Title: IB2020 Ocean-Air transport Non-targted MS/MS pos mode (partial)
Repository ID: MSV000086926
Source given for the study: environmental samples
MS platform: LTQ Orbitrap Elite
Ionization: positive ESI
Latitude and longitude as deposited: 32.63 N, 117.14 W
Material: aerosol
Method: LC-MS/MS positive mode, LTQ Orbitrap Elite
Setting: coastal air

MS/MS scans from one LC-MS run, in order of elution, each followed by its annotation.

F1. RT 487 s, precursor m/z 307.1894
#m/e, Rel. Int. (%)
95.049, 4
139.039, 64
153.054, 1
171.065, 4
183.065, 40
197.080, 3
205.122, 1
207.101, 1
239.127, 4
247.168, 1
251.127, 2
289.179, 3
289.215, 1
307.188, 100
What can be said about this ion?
Best ion formula, uncertain: C18H27O4+.
Peaks:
95.049 C6H7O+
139.039 C7H7O3+ (loss of C11H20O)
171.065 C8H11O4+ (loss of C10H16)
183.065 C9H11O4+ (loss of C9H16)
197.080 C10H13O4+ (loss of C8H14)
239.127 C13H19O4+ (loss of C5H8)
289.179 C18H25O3+ (loss of H2O)
307.188 C18H27O4+ precursor

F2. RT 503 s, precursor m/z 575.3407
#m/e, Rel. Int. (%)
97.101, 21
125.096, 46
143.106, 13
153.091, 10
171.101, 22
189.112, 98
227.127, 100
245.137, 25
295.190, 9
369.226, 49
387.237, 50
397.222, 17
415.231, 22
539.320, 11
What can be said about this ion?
Likely formula C29H50O11 ([M+H]+, ion C29H51O11+).
Peaks:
97.101 C7H13+
125.096 C8H13O+
143.106 C8H15O2+
153.091 C9H13O2+
171.101 C9H15O3+
189.112 C9H17O4+
227.127 C12H19O4+
245.137 C12H21O5+
295.190 C17H27O4+
369.226 C20H33O6+
387.237 C20H35O7+ (loss of C9H16O4)
397.222 C21H33O7+ (loss of C8H18O4)
415.231 C21H35O8+ (loss of C8H16O3)
539.320 C29H47O9+ (loss of 2 H2O)

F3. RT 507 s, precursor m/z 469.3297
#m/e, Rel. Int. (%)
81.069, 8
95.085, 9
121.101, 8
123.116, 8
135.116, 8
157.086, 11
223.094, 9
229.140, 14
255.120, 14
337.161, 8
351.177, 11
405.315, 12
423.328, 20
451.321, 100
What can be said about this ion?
The ion is C30H45O4+.
Peaks:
81.069 C6H9+
95.085 C7H11+
121.101 C9H13+
123.116 C9H15+
135.116 C10H15+
157.086 C8H13O3+
405.315 C29H41O+ (loss of CH2O2 + H2O)
451.321 C30H43O3+ (loss of H2O)

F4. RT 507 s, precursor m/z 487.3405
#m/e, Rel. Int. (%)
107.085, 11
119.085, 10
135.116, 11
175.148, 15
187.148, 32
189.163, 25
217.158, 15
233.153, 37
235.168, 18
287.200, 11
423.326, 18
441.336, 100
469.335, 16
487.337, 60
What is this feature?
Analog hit: Hederagenin | CC1(C)CCC2(C(=O)O)CCC3(C)C(=CCC4C5(C)CCC(O)C(C)(CO)C5CCC43C)C2C1 | [M+H]+ | delta +13.9793 | +O -H2. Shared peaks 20, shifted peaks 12. That gives C30H46O5 ([M+H]+). Suggests CH2 oxidized to a carbonyl. The link is tentative.
Peaks:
107.085 C8H11+
119.085 C9H11+
135.116 C10H15+
175.148 C13H19+
187.148 C14H19+
189.163 C14H21+
217.158 C15H21O+
233.153 C15H21O2+
235.168 C15H23O2+
423.326 C29H43O2+ (loss of CH2O2 + H2O)
441.336 C29H45O3+ (loss of CH2O2)
487.337 C30H47O5+ precursor

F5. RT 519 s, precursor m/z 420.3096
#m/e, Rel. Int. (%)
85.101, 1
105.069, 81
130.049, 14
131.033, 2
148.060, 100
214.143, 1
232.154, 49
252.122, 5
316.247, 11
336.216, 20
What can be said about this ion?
Likely formula C25H41NO4 ([M+H]+, ion C25H42NO4+).
Peaks:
105.069 C8H9+
130.049 C5H8NO3+
148.060 C5H10NO4+
232.154 C11H22NO4+ (loss of C14H20)
252.122 C13H18NO4+ (loss of C12H24)
316.247 C17H34NO4+ (loss of C8H8)
336.216 C19H30NO4+ (loss of C6H12)

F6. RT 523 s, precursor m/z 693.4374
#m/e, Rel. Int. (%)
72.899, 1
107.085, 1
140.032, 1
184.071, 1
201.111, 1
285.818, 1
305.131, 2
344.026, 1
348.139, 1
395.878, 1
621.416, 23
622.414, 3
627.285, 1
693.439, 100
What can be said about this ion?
Likely formula C33H66O13 ([M+Na]+, ion C33H66NaO13+). This ion alone may not settle the call.
Peaks:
107.085 C8H11+
201.111 C10H17O4+
621.416 C30H62NaO11+ (loss of C3H4O2)
693.439 C33H66NaO13+ precursor

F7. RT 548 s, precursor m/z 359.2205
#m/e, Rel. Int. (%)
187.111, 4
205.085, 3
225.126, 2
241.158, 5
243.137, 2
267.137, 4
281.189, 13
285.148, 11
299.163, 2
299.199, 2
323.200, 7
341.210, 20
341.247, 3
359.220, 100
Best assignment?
The ion is C22H31O4+.
Peaks:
187.111 C13H15O+ (loss of C9H16O3)
205.085 C12H13O3+ (loss of C10H18O)
225.126 C16H17O+ (loss of C6H14O3)
241.158 C17H21O+ (loss of C5H10O3)
243.137 C16H19O2+ (loss of C6H12O2)
281.189 C20H25O+ (loss of C2H6O3)
285.148 C18H21O3+ (loss of C4H10O)
299.163 C19H23O3+ (loss of C3H8O)
299.199 C20H27O2+ (loss of C2H4O2)
323.200 C22H27O2+ (loss of 2 H2O)
341.210 C22H29O3+ (loss of H2O)
359.220 C22H31O4+ precursor

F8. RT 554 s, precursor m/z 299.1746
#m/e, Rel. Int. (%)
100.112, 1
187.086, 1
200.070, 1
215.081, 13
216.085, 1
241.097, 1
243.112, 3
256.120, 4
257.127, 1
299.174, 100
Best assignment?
C18H22N2O2, seen as [M+H]+. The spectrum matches 6PPD-quinone, CC(C)CC(C)NC1=CC(=O)C(Nc2ccccc2)=CC1=O (MSI level 2).
Peaks:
100.112 C6H14N+ (loss of C12H9NO2)
187.086 C11H11N2O+ (loss of C7H12O)
200.070 C12H10NO2+ (loss of C6H13N)
215.081 C12H11N2O2+ (loss of C6H12)
241.097 C14H13N2O2+ (piece *C(C)NC1=CC(=O)C(Nc2ccccc2)=CC1=O)
243.112 C14H15N2O2+ (piece *C(C)NC1=CC(=O)C(Nc2ccccc2)=CC1=O)
256.120 C15H16N2O2+•
257.127 C15H17N2O2+ (loss of C3H6)
299.174 C18H23N2O2+ precursor
